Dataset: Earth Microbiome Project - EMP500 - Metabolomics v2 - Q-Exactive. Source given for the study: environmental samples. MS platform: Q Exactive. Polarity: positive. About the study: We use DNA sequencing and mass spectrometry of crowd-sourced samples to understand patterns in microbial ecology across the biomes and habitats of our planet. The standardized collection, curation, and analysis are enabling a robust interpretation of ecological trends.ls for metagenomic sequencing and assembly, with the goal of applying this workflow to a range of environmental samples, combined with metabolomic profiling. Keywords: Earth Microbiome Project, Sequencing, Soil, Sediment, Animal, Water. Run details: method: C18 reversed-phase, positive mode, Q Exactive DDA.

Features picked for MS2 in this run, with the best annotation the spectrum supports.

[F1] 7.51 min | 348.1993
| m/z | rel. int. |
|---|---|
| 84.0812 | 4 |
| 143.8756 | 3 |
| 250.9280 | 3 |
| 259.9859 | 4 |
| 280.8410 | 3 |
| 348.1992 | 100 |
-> No annotation.

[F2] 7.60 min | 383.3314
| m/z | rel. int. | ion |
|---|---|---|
| 57.0704 | 21 | C4H9+ |
| 69.0702 | 22 | C5H9+ |
| 71.0859 | 17 | C5H11+ |
| 81.0701 | 25 | C6H9+ |
| 83.0857 | 24 | C6H11+ |
| 95.0855 | 29 | C7H11+ |
| 109.1011 | 24 | C8H13+ |
| 145.1010 | 14 | C11H13+ |
| 157.1011 | 21 | C12H13+ |
| 159.1169 | 27 | C12H15+ |
| 171.1165 | 18 | C13H15+ |
| 183.1167 | 16 | C14H15+ |
| 185.1328 | 20 | C14H17+ |
| 197.1332 | 23 | C15H17+ |
| 199.1482 | 33 | C15H19+ |
| 211.1484 | 40 | C16H19+ |
| 213.1630 | 28 | C16H21+ |
| 225.1630 | 22 | C17H21+ |
| 239.1799 | 25 | C18H23+ |
| 253.1950 | 22 | C19H25+ |
| 365.3207 | 100 | C27H41+ (H2O lost) |
| 383.3331 | 84 | C27H43O+ (precursor) |
-> Ion formula C27H43O+; adduct and structure open. Likely class: Steroids and steroid derivatives.

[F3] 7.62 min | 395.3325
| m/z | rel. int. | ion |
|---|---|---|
| 57.0704 | 28 | C4H9+ |
| 67.0543 | 7 | C5H7+ |
| 69.0702 | 100 | C5H9+ |
| 71.0856 | 9 | C5H11+ |
| 81.0700 | 20 | C6H9+ |
| 83.0856 | 40 | C6H11+ |
| 95.0853 | 23 | C7H11+ |
| 97.1010 | 9 | C7H13+ |
| 107.0855 | 11 | C8H11+ |
| 109.1012 | 16 | C8H13+ |
| 121.1013 | 12 |  |
| 135.1171 | 9 | C10H15+ |
| 157.1012 | 10 | C12H13+ |
| 159.1166 | 8 | C12H15+ |
| 211.1484 | 10 | C16H19+ |
| 213.1633 | 11 | C16H21+ |
| 251.1794 | 13 | C19H23+ |
| 269.1899 | 8 | C19H25O+ |
| 293.2263 | 11 | C22H29+ |
| 311.2373 | 11 | C22H31O+ (C6H12 lost) |
| 377.3194 | 15 | C28H41+ (H2O lost) |
| 395.3340 | 43 | C28H43O+ (precursor) |
-> Ion formula C28H43O+; adduct and structure open. Likely class: Steroids and steroid derivatives.
Ranked candidates: Cerevisterol, CC(C)C(C)C=CC(C)C1CCC2C3=CC(O)C4(O)CC(O)CCC4(C)C3CCC21C as [M+H-2H2O]+ 11% | CC(C)=C(C)C=CC(C)C1CCC2C3=CC=C4CC(O)CCC4(C)C3CCC21C as [M+H]+ 10% | CC(C)=C(C)C=CC(C)C1CCC2C3=CC=C4CCCC(O)C4(C)C3CCC21C as [M+H]+ 8% | none of these 71%

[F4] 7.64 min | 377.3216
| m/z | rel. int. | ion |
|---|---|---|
| 57.0703 | 9 | C4H9+ |
| 69.0702 | 27 | C5H9+ |
| 81.0700 | 13 | C6H9+ |
| 83.0858 | 10 | C6H11+ |
| 93.0699 | 6 | C7H9+ |
| 95.0855 | 11 | C7H11+ |
| 107.0857 | 7 | C8H11+ |
| 109.1015 | 8 | C8H13+ |
| 119.0853 | 5 | C9H11+ |
| 121.1014 | 5 |  |
| 123.0804 | 7 |  |
| 135.1168 | 7 | C10H15+ |
| 145.1007 | 5 | C11H13+ |
| 149.1327 | 9 | C11H17+ |
| 157.1014 | 59 | C12H13+ |
| 159.1170 | 43 | C12H15+ |
| 171.1168 | 11 | C13H15+ |
| 179.1431 | 10 |  |
| 197.1333 | 6 | C15H17+ |
| 211.1478 | 6 | C16H19+ |
| 253.1941 | 5 |  |
| 377.3185 | 100 | C28H41+ (precursor) |
-> Ion formula C28H41+; adduct and structure open.
Ranked candidates for C28H44O2 [M+H-2H2O]+: CC1=C(C=CC2=CCCC3(C)C2CCC3C(C)C=CC(C)C(C)C)CC(O)CC1O 6% | CC(C)C(C)C=CC(C)C1CCC2C3=C(CCC21C)C1(C)CCC(O)CC1(O)C=C3 (in silico) 5% | none of these 89%

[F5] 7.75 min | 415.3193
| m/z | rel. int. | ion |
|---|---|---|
| 57.0704 | 5 | C4H9+ |
| 67.0543 | 4 |  |
| 69.0704 | 8 | C5H9+ |
| 81.0700 | 9 | C6H9+ |
| 95.0855 | 10 | C7H11+ |
| 97.1016 | 7 | C7H13+ |
| 105.0700 | 8 | C8H9+ |
| 107.0860 | 6 | C8H11+ |
| 109.1009 | 11 | C8H13+ |
| 119.0855 | 100 | C9H11+ |
| 121.1008 | 5 |  |
| 145.1020 | 6 | C11H13+ |
| 157.1020 | 6 | C12H13+ |
| 161.1288 | 4 |  |
| 171.1180 | 7 |  |
| 180.8692 | 6 |  |
| 213.1247 | 6 |  |
| 237.7992 | 5 |  |
| 397.3114 | 10 | C27H41O2+ (H2O lost) |
| 415.3198 | 73 | C27H43O3+ (precursor) |
-> Ion formula C27H43O3+; adduct and structure open. Likely class: Steroids and steroid derivatives.
Ranked candidates: CC(CCCC(C)C1CCC2C3=CC=C4CC(O)CCC4(C)C3CCC21C)C(=O)O as [M+H]+ 7% | trihydroxycholestanoic acid, CC(CCCC(C)C1CCC2C3C(O)CC4CC(O)CCC4(C)C3CC(O)C12C)C(=O)O as [M+H-2H2O]+ 5% | none of these 88%

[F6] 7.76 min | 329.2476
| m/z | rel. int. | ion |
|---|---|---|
| 67.0546 | 10 | C5H7+ |
| 81.0701 | 12 | C6H9+ |
| 91.0543 | 9 | C7H7+ |
| 93.0699 | 16 | C7H9+ |
| 95.0856 | 14 | C7H11+ |
| 105.0701 | 9 | C8H9+ |
| 107.0856 | 13 | C8H11+ |
| 109.1010 | 11 | C8H13+ |
| 119.0855 | 11 | C9H11+ |
| 121.1012 | 15 |  |
| 131.0855 | 13 | C10H11+ |
| 133.1013 | 13 | C10H13+ |
| 135.1167 | 11 | C10H15+ |
| 145.1012 | 11 | C11H13+ |
| 147.1166 | 10 | C11H15+ |
| 161.1326 | 12 | C12H17+ |
| 173.1325 | 11 | C13H17+ |
| 175.1481 | 12 | C13H19+ |
| 187.1483 | 10 | C14H19+ |
| 201.1637 | 8 | C15H21+ |
| 215.1793 | 8 | C16H23+ |
| 329.2476 | 100 | C22H33O2+ (precursor) |
-> Ion formula C22H33O2+; adduct and structure open. Likely class: Fatty Acyls.

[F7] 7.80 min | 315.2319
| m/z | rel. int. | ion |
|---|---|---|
| 55.0548 | 6 | C4H7+ |
| 57.0704 | 10 | C4H9+ |
| 69.0702 | 41 | C5H9+ |
| 71.0858 | 5 | C5H11+ |
| 81.0700 | 8 | C6H9+ |
| 83.0856 | 11 | C6H11+ |
| 93.0700 | 9 | C7H9+ |
| 95.0857 | 9 | C7H11+ |
| 107.0856 | 11 | C8H11+ |
| 119.0856 | 3 | C9H11+ |
| 121.1011 | 5 |  |
| 123.1168 | 4 | C9H15+ |
| 131.0856 | 3 | C10H11+ |
| 143.0856 | 4 | C11H11+ |
| 145.1008 | 5 | C11H13+ |
| 147.1166 | 4 | C11H15+ |
| 149.1325 | 12 | C11H17+ |
| 157.1008 | 4 | C12H13+ |
| 185.1321 | 3 | C14H17+ |
| 191.1068 | 5 | C12H15O2+ |
| 199.1481 | 6 | C15H19+ |
| 315.2319 | 100 | C21H31O2+ (precursor) |
-> Ion formula C21H31O2+; adduct and structure open.

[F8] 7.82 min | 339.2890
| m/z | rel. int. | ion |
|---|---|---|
| 55.0547 | 25 | C4H7+ |
| 57.0339 | 18 | C3H5O+ |
| 57.0703 | 23 | C4H9+ |
| 67.0546 | 15 | C5H7+ |
| 69.0702 | 48 | C5H9+ |
| 71.0858 | 10 | C5H11+ |
| 81.0699 | 32 | C6H9+ |
| 83.0857 | 39 | C6H11+ |
| 85.1012 | 8 | C6H13+ |
| 93.0700 | 11 | C7H9+ |
| 95.0855 | 49 | C7H11+ |
| 97.0648 | 7 | C6H9O+ |
| 97.1011 | 29 | C7H13+ |
| 107.0856 | 13 | C8H11+ |
| 109.1013 | 25 | C8H13+ |
| 111.1169 | 10 | C8H15+ |
| 121.1013 | 22 |  |
| 135.1166 | 19 | C10H15+ |
| 149.1324 | 9 | C11H17+ |
| 247.2422 | 9 | C18H31+ (C3H8O3 lost) |
| 265.2528 | 13 | C18H33O+ (C3H6O2 lost) |
| 339.2903 | 100 | C21H39O3+ (precursor) |
-> Ion C21H39O3+, likely [M+H-H2O]+ of C21H40O4; structure open. Likely class: Glycerolipids.

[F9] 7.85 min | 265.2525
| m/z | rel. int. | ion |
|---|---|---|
| 55.0548 | 24 | C4H7+ |
| 57.0703 | 16 | C4H9+ |
| 67.0546 | 46 | C5H7+ |
| 69.0702 | 65 | C5H9+ |
| 71.0859 | 19 | C5H11+ |
| 79.0544 | 11 | C6H7+ |
| 81.0700 | 66 | C6H9+ |
| 83.0856 | 63 | C6H11+ |
| 93.0698 | 26 | C7H9+ |
| 95.0856 | 73 | C7H11+ |
| 97.0648 | 17 | C6H9O+ |
| 97.1013 | 45 | C7H13+ |
| 107.0853 | 32 | C8H11+ |
| 109.1012 | 36 | C8H13+ |
| 111.1167 | 17 | C8H15+ |
| 121.1012 | 70 |  |
| 123.1169 | 14 | C9H15+ |
| 135.1165 | 54 | C10H15+ |
| 149.1326 | 34 | C11H17+ |
| 163.1481 | 13 | C12H19+ |
| 247.2423 | 49 | C18H31+ (H2O lost) |
| 265.2525 | 100 | C18H33O+ (precursor) |
-> Ion formula C18H33O+; adduct and structure open. Likely class: Fatty Acyls.

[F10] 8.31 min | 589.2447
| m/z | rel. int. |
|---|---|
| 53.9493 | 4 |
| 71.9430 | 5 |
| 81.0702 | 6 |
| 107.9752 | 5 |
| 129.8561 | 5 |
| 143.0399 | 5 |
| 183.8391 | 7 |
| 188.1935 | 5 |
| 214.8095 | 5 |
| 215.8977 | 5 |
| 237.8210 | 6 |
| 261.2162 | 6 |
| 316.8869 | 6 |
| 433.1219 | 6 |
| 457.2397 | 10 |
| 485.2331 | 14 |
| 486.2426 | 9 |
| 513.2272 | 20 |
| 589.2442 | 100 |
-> No annotation.

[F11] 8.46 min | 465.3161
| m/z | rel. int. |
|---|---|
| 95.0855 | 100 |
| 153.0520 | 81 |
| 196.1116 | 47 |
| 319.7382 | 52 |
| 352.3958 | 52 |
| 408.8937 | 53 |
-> Not annotated.

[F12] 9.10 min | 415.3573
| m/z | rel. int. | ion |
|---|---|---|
| 69.0702 | 6 | C5H9+ |
| 81.0701 | 11 | C6H9+ |
| 85.1016 | 5 | C6H13+ |
| 95.0856 | 12 | C7H11+ |
| 109.1012 | 8 | C8H13+ |
| 119.0857 | 100 | C9H11+ |
| 133.1004 | 5 | C10H13+ |
| 143.1283 | 5 |  |
| 147.0335 | 6 |  |
| 147.8646 | 5 |  |
| 149.0394 | 6 |  |
| 175.1129 | 6 |  |
| 379.3353 | 7 | C28H43+ (2 H2O lost) |
| 384.3577 | 7 |  |
| 397.3473 | 11 | C28H45O+ (H2O lost) |
| 415.3587 | 77 | C28H47O2+ (precursor) |
-> Ion formula C28H47O2+; adduct and structure open. Likely class: Steroids and steroid derivatives.

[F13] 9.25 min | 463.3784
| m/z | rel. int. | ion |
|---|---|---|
| 57.0704 | 38 | C4H9+ |
| 69.0702 | 17 | C5H9+ |
| 71.0859 | 31 | C5H11+ |
| 81.0700 | 15 | C6H9+ |
| 83.0857 | 13 | C6H11+ |
| 85.1013 | 25 | C6H13+ |
| 95.0854 | 15 | C7H11+ |
| 97.1012 | 14 | C7H13+ |
| 109.0647 | 13 | C7H9O+ |
| 109.1012 | 9 | C8H13+ |
| 111.1170 | 7 | C8H15+ |
| 123.0803 | 8 | C8H11O+ |
| 125.0598 | 11 | C7H9O2+ |
| 127.0754 | 63 | C7H11O2+ |
| 139.0754 | 100 | C8H11O2+ |
| 167.0697 | 7 | C9H11O3+ |
| 177.0910 | 20 | C11H13O2+ |
| 319.2993 | 14 | C22H39O+ |
| 347.3305 | 21 | C24H43O+ |
| 417.3722 | 20 | C28H49O2+ (CH2O2 lost) |
| 445.3685 | 36 | C29H49O3+ (H2O lost) |
| 463.3772 | 27 | C29H51O4+ (precursor) |
-> Ion formula C29H51O4+; adduct and structure open.

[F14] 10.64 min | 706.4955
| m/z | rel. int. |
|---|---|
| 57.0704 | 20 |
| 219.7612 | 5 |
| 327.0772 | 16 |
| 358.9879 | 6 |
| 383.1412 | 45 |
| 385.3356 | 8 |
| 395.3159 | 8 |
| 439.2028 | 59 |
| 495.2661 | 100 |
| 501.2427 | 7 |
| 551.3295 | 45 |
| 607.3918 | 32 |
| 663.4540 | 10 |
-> Unassigned.

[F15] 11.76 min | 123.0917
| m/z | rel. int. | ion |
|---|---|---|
| 72.9375 | 1 |  |
| 82.0652 | 2 | C5H8N+ (C2H3N lost) |
| 90.9479 | 1 |  |
| 123.0917 | 100 | C7H11N2+ (precursor) |
-> Ion formula C7H11N2+; adduct and structure open.

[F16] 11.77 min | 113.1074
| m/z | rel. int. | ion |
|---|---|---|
| 57.0451 | 3 |  |
| 58.0657 | 97 | C3H8N+ (C3H5N lost) |
| 69.0451 | 47 | C3H5N2+ (C3H8 lost) |
| 72.0811 | 9 | C4H10N+ (C2H3N lost) |
| 83.0605 | 11 | C4H7N2+ (C2H6 lost) |
| 85.0762 | 18 | C4H9N2+ (C2H4 lost) |
| 113.1074 | 100 | C6H13N2+ (precursor) |
-> Ion C6H13N2+, likely [M+H]+ of C6H12N2; structure open. Likely class: Organonitrogen compounds.
Ranked candidates for C6H13N2 [M]+: cyanomethyl-ethyl-dimethylazanium, CC[N+](C)(C)CC#N 15% | none of these 85%

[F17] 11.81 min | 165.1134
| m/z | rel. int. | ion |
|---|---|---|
| 59.0609 | 8 | C2H7N2+ |
| 66.0343 | 6 | C4H4N+ (C4H9N3 lost) |
| 83.0605 | 51 | C4H7N2+ (C4H6N2 lost) |
| 107.0604 | 87 | C6H7N2+ (C2H6N2 lost) |
| 124.0870 | 51 | C6H10N3+ (C2H3N lost) |
| 148.0869 | 100 | C8H10N3+ (NH3 lost) |
| 165.1136 | 81 | C8H13N4+ (precursor) |
-> Ion formula C8H13N4+; adduct and structure open.

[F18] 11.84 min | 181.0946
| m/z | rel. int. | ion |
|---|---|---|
| 50.9593 | 1 |  |
| 74.0963 | 2 | C4H12N+ |
| 96.0785 | 11 | C4H11NNa+ (C3H3NO2 lost) |
| 102.9879 | 1 |  |
| 108.0057 | 13 | C3H3NNaO2+ (C4H11N lost) |
| 121.0739 | 2 | C5H10N2Na+ (C2H4O2 lost) |
| 140.0537 | 1 |  |
| 140.0681 | 7 | C5H11NNaO2+ (C2H3N lost) |
| 181.0948 | 100 | C7H14N2NaO2+ (precursor) |
-> Ion C7H14N2NaO2+, likely [M+Na]+ of C7H14N2O2; structure open.
Ranked candidates for C7H14N2O2 [M+Na]+: N-(diethylcarbamoyl)acetamide, CCN(CC)C(=O)NC(C)=O 14% | none of these 86%

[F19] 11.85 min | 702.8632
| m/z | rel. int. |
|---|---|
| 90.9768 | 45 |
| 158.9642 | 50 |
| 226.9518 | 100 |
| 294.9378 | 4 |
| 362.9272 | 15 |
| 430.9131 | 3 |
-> No annotation.

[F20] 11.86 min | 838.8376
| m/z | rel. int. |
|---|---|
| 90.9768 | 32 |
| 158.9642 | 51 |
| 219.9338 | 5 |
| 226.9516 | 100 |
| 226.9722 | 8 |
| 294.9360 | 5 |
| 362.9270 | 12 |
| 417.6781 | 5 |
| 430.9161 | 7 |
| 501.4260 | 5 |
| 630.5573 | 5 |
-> Unassigned.

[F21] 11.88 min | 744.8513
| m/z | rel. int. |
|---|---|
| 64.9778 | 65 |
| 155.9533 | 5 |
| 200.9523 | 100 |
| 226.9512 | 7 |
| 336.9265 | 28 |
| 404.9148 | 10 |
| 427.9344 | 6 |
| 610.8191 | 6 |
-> Not annotated.

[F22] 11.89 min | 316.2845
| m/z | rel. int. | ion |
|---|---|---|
| 87.0442 | 76 | C4H7O2+ |
| 88.0758 | 7 | C4H10NO+ |
| 96.0204 | 5 |  |
| 102.0914 | 9 | C5H12NO+ |
| 116.8558 | 4 |  |
| 230.2476 | 5 | C14H32NO+ (C4H6O2 lost) |
| 256.2639 | 54 | C16H34NO+ (C2H4O2 lost) |
| 294.8073 | 5 |  |
| 316.2845 | 100 | C18H38NO3+ (precursor) |
-> Ion C18H38NO3+, likely [M+H]+ of C18H37NO3; structure open.
Ranked candidates for C18H37NO3 [M+H]+: 2-[dodecyl(2-hydroxyethyl)amino]ethyl acetate, CCCCCCCCCCCCN(CCO)CCOC(C)=O 57% | none of these 43%
